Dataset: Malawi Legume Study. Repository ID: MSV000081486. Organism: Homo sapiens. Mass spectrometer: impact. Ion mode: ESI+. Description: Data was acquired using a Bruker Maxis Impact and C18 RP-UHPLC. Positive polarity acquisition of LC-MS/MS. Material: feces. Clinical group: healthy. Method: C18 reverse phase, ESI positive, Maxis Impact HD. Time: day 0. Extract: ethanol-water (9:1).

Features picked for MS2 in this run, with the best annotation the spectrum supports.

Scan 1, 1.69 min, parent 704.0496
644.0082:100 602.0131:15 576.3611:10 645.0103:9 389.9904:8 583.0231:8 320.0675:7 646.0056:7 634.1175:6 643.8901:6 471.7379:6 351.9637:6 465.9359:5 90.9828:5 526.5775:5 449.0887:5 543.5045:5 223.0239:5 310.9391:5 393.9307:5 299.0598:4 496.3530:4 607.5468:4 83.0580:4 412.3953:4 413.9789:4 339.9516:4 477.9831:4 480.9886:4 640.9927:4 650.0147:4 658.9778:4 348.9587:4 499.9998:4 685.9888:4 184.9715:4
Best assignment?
C18H21F3N3O23+ fits the precursor and fragments; [M+H]+ of C18H20F3N3O23. Structure not assigned.
Peaks: 90.9828 C2FO3+ | 646.0056 C15H15F3N3O22+

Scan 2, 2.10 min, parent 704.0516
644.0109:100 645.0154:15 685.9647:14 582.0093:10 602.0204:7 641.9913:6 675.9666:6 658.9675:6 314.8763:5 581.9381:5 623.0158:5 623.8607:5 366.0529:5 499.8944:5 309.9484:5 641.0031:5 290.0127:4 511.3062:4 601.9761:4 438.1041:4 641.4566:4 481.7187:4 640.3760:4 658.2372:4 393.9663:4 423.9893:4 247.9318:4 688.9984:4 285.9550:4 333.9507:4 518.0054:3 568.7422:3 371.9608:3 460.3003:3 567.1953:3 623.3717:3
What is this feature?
Ion C18H21F3N3O23+; neutral C18H20F3N3O23, RDBE 9; structure open.
Peaks: 581.9381 C9H7F3N3O23+ | 641.0031 C16H15F2N2O23+ | 644.0109 C15H16F2N3O23+

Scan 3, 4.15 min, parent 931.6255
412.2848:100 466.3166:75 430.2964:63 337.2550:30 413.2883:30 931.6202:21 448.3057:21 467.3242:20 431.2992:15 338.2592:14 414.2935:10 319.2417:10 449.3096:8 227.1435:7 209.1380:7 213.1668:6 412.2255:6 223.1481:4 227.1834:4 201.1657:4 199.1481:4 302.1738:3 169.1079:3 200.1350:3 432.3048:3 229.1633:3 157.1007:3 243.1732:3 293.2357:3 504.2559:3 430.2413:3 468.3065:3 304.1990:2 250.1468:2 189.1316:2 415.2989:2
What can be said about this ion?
Composition C52H87N2O12+; not identified further. Likely class: Steroids and steroid derivatives. Estimated probability 1.00.
Peaks: 209.1380 C9H21O5+ | 227.1435 C16H19O+ | 319.2417 C24H31+ | 337.2550 C24H33O+ | 412.2255 C28H30NO2+ | 412.2848 C26H38NO3+ | 430.2964 C26H40NO4+ | 448.3057 C26H42NO5+ | 466.3166 C26H44NO6+ | 931.6202 C52H87N2O12+ precursor

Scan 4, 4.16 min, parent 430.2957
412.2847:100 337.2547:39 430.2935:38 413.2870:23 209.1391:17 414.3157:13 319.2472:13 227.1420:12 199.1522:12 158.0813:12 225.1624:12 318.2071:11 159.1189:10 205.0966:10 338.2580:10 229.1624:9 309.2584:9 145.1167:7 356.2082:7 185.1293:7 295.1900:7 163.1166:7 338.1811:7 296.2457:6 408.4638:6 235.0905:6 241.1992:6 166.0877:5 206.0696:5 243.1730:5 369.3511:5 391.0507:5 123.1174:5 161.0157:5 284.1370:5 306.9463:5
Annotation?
Composition C26H40NO4+; not identified further. Estimated probability 0.99.
Peaks: 123.1174 C9H15+ | 158.0813 C7H12NO3+ | 225.1624 C17H21+ | 227.1420 C16H19O+ | 243.1730 C17H23O+ | 295.1900 C17H27O4+ | 309.2584 C23H33+ | 318.2071 C19H28NO3+ | 337.2547 C24H33O+ | 412.2847 C26H38NO3+ | 430.2935 C26H40NO4+ precursor

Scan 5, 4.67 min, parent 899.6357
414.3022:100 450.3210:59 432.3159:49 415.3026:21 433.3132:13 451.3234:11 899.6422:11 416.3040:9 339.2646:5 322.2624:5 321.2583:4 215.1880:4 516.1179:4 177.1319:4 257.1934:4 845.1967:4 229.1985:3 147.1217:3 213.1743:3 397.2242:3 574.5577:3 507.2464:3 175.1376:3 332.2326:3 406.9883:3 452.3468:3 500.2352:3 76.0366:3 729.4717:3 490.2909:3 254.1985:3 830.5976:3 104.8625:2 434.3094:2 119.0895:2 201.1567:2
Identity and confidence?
Composition C52H87N2O10+; not identified further. Likely class: Steroids and steroid derivatives. Estimated probability 1.00.
Peaks: 321.2583 C24H33+ | 339.2646 C19H35N2O3+ | 414.3022 C26H40NO3+ | 450.3210 C26H44NO5+ | 899.6422 C52H87N2O10+ precursor
